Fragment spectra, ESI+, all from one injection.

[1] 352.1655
86.0964 (3)
103.0541 (6) = C8H7+
118.0651 (4)
120.0808 (100) = C8H10N+ phenylalanine immonium
144.0806 (3)
146.0601 (14) = C9H8NO+
159.0913 (4) = C10H11N2+ tryptophan immonium
188.0706 (36) = C11H10NO2+
205.0971 (26) = C11H13N2O2+
352.1653 (12) = C20H22N3O3+ precursor
Interpretation: Level 2: H-phe-trp-oh | C20H21N3O3 | [M+H]+ | NC(Cc1ccccc1)C(=O)NC(Cc1c[nH]c2ccccc12)C(=O)O. Belongs to Carboxylic acids and derivatives. Observed at 4.2 min.

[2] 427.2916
55.0545 (3)
70.0652 (100) = C4H8N+
72.0808 (30) = C4H10N+
86.0965 (4) = C5H12N+
169.1335 (42) = C9H17N2O+
197.1285 (31) = C10H17N2O2+
231.1703 (9) = C11H23N2O3+
296.1968 (12) = C15H26N3O3+
328.2233 (6) = C16H30N3O4+
427.2907 (19) = C21H39N4O5+ precursor
Interpretation: C21H39N4O5+; most likely C21H38N4O5 as [M+H]+. No structure assigned. Estimated probability 0.96. Observed at 4.2 min.

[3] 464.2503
83.0603 (15) = C4H7N2+
84.0444 (44) = C4H6NO+
86.0964 (100) = C5H12N+
101.0709 (46) = C4H9N2O+
120.0808 (27) = C8H10N+
143.1179 (33) = C7H15N2O+
171.1130 (16) = C8H15N2O2+
276.1341 (20) = C14H18N3O3+
277.1176 (11) = C14H17N2O4+
294.1455 (11) = C14H20N3O4+
Interpretation: C22H34N5O6+; most likely C22H33N5O6 as [M+H]+. No structure assigned. Class: Polypeptides. Estimated probability 0.99. Observed at 4.2 min.
Ranked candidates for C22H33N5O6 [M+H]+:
- CCC(C)C(NC(=O)CN)C(=O)NC(CCC(N)=O)C(=O)NC(Cc1ccccc1)C(=O)O (in silico) 0.13
- CC(C)CC(NC(=O)CN)C(=O)NC(CCC(N)=O)C(=O)NC(Cc1ccccc1)C(=O)O (in silico) 0.03
- not listed 0.84

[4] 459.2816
55.0545 (6) = C4H7+
69.0700 (5) = C5H9+
72.0808 (62) = C4H10N+
86.0964 (100) = C5H12N+
132.1020 (5) = C6H14NO2+
185.1649 (40) = C10H21N2O+
201.1236 (5) = C9H17N2O3+
213.1597 (21) = C11H21N2O2+
247.1286 (18) = C10H19N2O5+
328.1863 (8) = C15H26N3O5+
Interpretation: C21H39N4O7+; most likely C21H38N4O7 as [M+H]+. No structure assigned. Class: Polypeptides. Estimated probability 0.98. Observed at 4.2 min.

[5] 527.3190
70.0652 (100) = C4H8N+
86.0964 (32) = C5H12N+
141.1022 (45) = C7H13N2O+
169.0971 (45) = C8H13N2O2+
228.1343 (6) = C10H18N3O3+
282.1810 (13) = C14H24N3O3+
359.2283 (6) = C16H31N4O5+
396.2241 (7) = C18H30N5O5+
397.2077 (5) = C18H29N4O6+
527.3184 (38) = C24H43N6O7+ precursor
Interpretation: C24H43N6O7+; most likely C24H42N6O7 as [M+H]+. No structure assigned. Class: Polypeptides. Estimated probability 0.99. Observed at 4.2 min.
Ranked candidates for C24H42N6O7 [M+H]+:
- CCC(C)C(NC(=O)C(CC(N)=O)NC(=O)C(CC(C)C)NC(=O)C(C)NC(=O)C1CCCN1)C(=O)O (in silico) 0.07
- CC(C)CC(NC(=O)C(CC(N)=O)NC(=O)C(CC(C)C)NC(=O)C(C)NC(=O)C1CCCN1)C(=O)O (in silico) 0.03
- not listed 0.90

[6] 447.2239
84.0444 (12) = C4H6NO+
86.0964 (100) = C5H12N+
102.0550 (16) = C4H8NO2+
130.0652 (9) = C9H8N+
146.0600 (19) = C9H8NO+
159.0917 (9) = C10H11N2+
188.0706 (49) = C11H10NO2+
205.0972 (28) = C11H13N2O2+
215.1390 (27) = C10H19N2O3+
243.1337 (35) = C11H19N2O4+
Interpretation: C22H31N4O6+; most likely C22H30N4O6 as [M+H]+. No structure assigned. Class: Polypeptides. Estimated probability 0.97. Observed at 4.2 min.
Ranked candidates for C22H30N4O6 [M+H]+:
- CC(C)CC(N)C(=O)NC(CCC(=O)O)C(=O)NC(Cc1c[nH]c2ccccc12)C(=O)O 0.46
- Neogen, CCC(C)C(N)C(=O)NC(CCC(=O)O)C(=O)NC(Cc1c[nH]c2ccccc12)C(=O)O 0.15
- not listed 0.39

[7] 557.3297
70.0652 (100) = C4H8N+
74.0601 (8) = C3H8NO+
86.0964 (43) = C5H12N+
171.1128 (15) = C8H15N2O2+
183.1491 (12) = C10H19N2O+
199.1079 (10) = C9H15N2O3+
211.1438 (5) = C11H19N2O2+
312.1917 (10) = C15H26N3O4+
426.2336 (6) = C19H32N5O6+
557.3295 (45) = C25H45N6O8+ precursor
Interpretation: C25H45N6O8+; most likely C25H44N6O8 as [M+H]+. No structure assigned. Estimated probability 1.00. Observed at 4.2 min.

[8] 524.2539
72.0808 (59) = C4H10N+
86.0964 (10) = C5H12N+
120.0808 (100) = C8H10N+
143.1179 (48) = C7H15N2O+
150.0584 (27) = C5H12NO2S+
171.1127 (31) = C8H15N2O2+
177.1021 (35) = C10H13N2O+
205.0972 (17) = C11H13N2O2+
228.1340 (16) = C10H18N3O3+
347.2073 (22) = C18H27N4O3+
Interpretation: C24H38N5O6S+; most likely C24H37N5O6S as [M+H]+. No structure assigned. Class: Polypeptides. Estimated probability 0.99. Observed at 4.2 min.

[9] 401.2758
70.0652 (5) = C4H8N+
72.0808 (52) = C4H10N+
86.0964 (100) = C5H12N+
129.1021 (5) = C6H13N2O+
132.1017 (7) = C6H14NO2+
143.1176 (5) = C7H15N2O+
185.1650 (41) = C10H21N2O+
189.1233 (15) = C8H17N2O3+
213.1596 (34) = C11H21N2O2+
270.1811 (5) = C13H24N3O3+
Interpretation: C19H37N4O5+; most likely C19H36N4O5 as [M+H]+. No structure assigned. Class: Polypeptides. Estimated probability 0.99. Observed at 4.2 min.

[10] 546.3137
60.0446 (8) = C2H6NO+
69.0699 (7) = C5H9+
86.0964 (100) = C5H12N+
87.0553 (6) = C3H7N2O+
128.1070 (6) = C7H14NO+
173.1284 (44) = C8H17N2O2+
201.1233 (27) = C9H17N2O3+
229.1182 (10) = C10H17N2O4+
314.2073 (6) = C15H28N3O4+
346.1967 (9) = C15H28N3O6+
Interpretation: C24H44N5O9+; most likely C24H43N5O9 as [M+H]+. No structure assigned. Class: Carboxylic acids and derivatives. Estimated probability 1.00. Observed at 4.2 min.

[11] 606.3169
56.0497 (45) = C3H6N+
74.0600 (47) = C3H8NO+
86.0964 (85) = C5H12N+
104.0528 (80) = C4H10NS+
172.1154 (66) = C9H18NS+
203.1025 (44) = C8H15N2O4+
217.1367 (86) = C10H21N2OS+
231.0973 (100) = C9H15N2O5+
245.1316 (47)
362.1914 (57) = C15H28N3O7+
Interpretation: C26H48N5O9S+; most likely C26H47N5O9S as [M+H]+. No structure assigned. Class: Carboxylic acids and derivatives. Estimated probability 0.99. Observed at 4.2 min.

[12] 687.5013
55.0545 (3)
70.0651 (4)
72.0808 (63) = C4H10N+
86.0964 (100) = C5H12N+
132.1018 (4) = C6H14NO2+
185.1648 (54) = C10H21N2O+
213.1596 (77) = C11H21N2O2+
231.1700 (5) = C11H23N2O3+
344.2539 (30) = C17H34N3O4+
Interpretation: The ion is C34H67N6O8+. Class: Polypeptides. Estimated probability 0.98. Observed at 4.2 min.

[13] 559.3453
69.0699 (6) = C5H9+
86.0964 (100) = C5H12N+
171.1127 (10) = C8H15N2O2+
173.1284 (6) = C8H17N2O2+
297.1554 (11)
315.1659 (13) = C13H23N4O5+
400.2547 (8) = C18H34N5O5+
410.2391 (10) = C19H32N5O5+
428.2501 (9) = C19H34N5O6+
559.3444 (14) = C25H47N6O8+ precursor
Interpretation: C25H47N6O8+; most likely C25H46N6O8 as [M+H]+. No structure assigned. Class: Carboxylic acids and derivatives. Estimated probability 0.99. Observed at 4.2 min.

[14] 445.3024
69.0699 (7) = C5H9+
72.0808 (26) = C4H10N+
74.0600 (14) = C3H8NO+
86.0964 (100) = C5H12N+
101.0709 (13) = C4H9N2O+
128.1069 (10) = C7H14NO+
173.1284 (53) = C8H17N2O2+
201.1233 (32) = C9H17N2O3+
245.1857 (35) = C12H25N2O3+
314.2069 (9) = C15H28N3O4+
Interpretation: C21H41N4O6+; most likely C21H40N4O6 as [M+H]+. No structure assigned. Estimated probability 0.96. Observed at 4.2 min.

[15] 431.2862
72.0808 (100) = C4H10N+
86.0964 (74) = C5H12N+
159.1128 (11) = C7H15N2O2+
173.1284 (10) = C8H17N2O2+
185.1650 (13) = C10H21N2O+
201.1234 (9) = C9H17N2O3+
213.1593 (10) = C11H21N2O2+
219.1337 (14) = C9H19N2O4+
231.1701 (12) = C11H23N2O3+
282.1811 (11) = C14H24N3O3+
Interpretation: C20H39N4O6+; most likely C20H38N4O6 as [M+H]+. No structure assigned. Class: Polypeptides. Estimated probability 0.97. Observed at 4.2 min.

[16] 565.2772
72.0808 (41) = C4H10N+
120.0808 (100) = C8H10N+
130.0650 (15) = C9H8N+
146.0601 (10) = C9H8NO+
159.0916 (13) = C10H11N2+
188.0706 (27) = C11H10NO2+
219.1491 (25) = C13H19N2O+
302.1135 (17) = C15H16N3O4+
319.1396 (30) = C15H19N4O4+
361.1867 (11) = C18H25N4O4+
Interpretation: C29H37N6O6+; most likely C29H36N6O6 as [M+H]+. No structure assigned. Class: Polypeptides. Estimated probability 1.00. Observed at 4.3 min.
Ranked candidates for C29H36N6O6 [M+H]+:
- CC(C)C(NC(=O)C(N)Cc1ccccc1)C(=O)NC(CC(N)=O)C(=O)NC(Cc1c[nH]c2ccccc12)C(=O)O (in silico) 0.24
- not listed 0.76

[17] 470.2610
72.0808 (48) = C4H10N+
84.0444 (100) = C4H6NO+
86.0964 (35) = C5H12N+
101.0710 (75) = C4H9N2O+
132.1018 (16) = C6H14NO2+
183.1128 (46) = C9H15N2O2+
211.1077 (19) = C10H15N2O3+
242.1496 (21) = C11H20N3O3+
243.1337 (26) = C11H19N2O4+
339.1659 (53) = C15H23N4O5+
Interpretation: C21H36N5O7+; most likely C21H35N5O7 as [M+H]+. No structure assigned. Class: Polypeptides. Estimated probability 0.96. Observed at 4.3 min.

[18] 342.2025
55.0544 (4) = C4H7+
72.0808 (58) = C4H10N+
84.0444 (30) = C4H6NO+
86.0964 (100) = C5H12N+
118.0861 (4) = C5H12NO2+
132.1020 (68) = C6H14NO2+
138.0913 (4) = C8H12NO+
155.1183 (3)
183.1129 (43) = C9H15N2O2+
211.1078 (5) = C10H15N2O3+
Interpretation: C16H28N3O5+; most likely C16H27N3O5 as [M+H]+. No structure assigned. Class: Carboxylic acids and derivatives. Estimated probability 0.83. Observed at 4.3 min.
Ranked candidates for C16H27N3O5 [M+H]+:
- CC(C)CC(NC(=O)C(NC(=O)C1CCC(=O)N1)C(C)C)C(=O)O (in silico) 0.09
- CCC(C)C(NC(=O)C(NC(=O)C1CCC(=O)N1)C(C)C)C(=O)O (in silico) 0.04
- not listed 0.87

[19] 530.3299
60.0446 (8) = C2H6NO+
70.0652 (35) = C4H8N+
86.0964 (90) = C5H12N+
112.0870 (9) = C5H10N3+
115.0867 (9) = C5H11N2O+
175.1191 (8) = C6H15N4O2+
225.1232 (5) = C11H17N2O3+
271.1760 (7) = C12H23N4O3+
417.2451 (15) = C17H33N6O6+
530.3295 (100) = C23H44N7O7+ precursor
Interpretation: C23H44N7O7+; most likely C23H43N7O7 as [M+H]+. No structure assigned. Estimated probability 0.94. Observed at 4.3 min.

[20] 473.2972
72.0808 (100) = C4H10N+
84.0444 (17) = C4H6NO+
86.0964 (81) = C5H12N+
102.0550 (11) = C4H8NO2+
185.1650 (9) = C10H21N2O+
197.1283 (11) = C10H17N2O2+
215.1389 (32) = C10H19N2O3+
231.1701 (26) = C11H23N2O3+
243.1337 (31) = C11H19N2O4+
342.2008 (9)
Interpretation: C22H41N4O7+; most likely C22H40N4O7 as [M+H]+. No structure assigned. Estimated probability 0.98. Observed at 4.3 min.

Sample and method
Species: Homo sapiens
Instrument: Q Exactive
Clinical group: cystic fibrosis
Treatment: after Trikafta
Title: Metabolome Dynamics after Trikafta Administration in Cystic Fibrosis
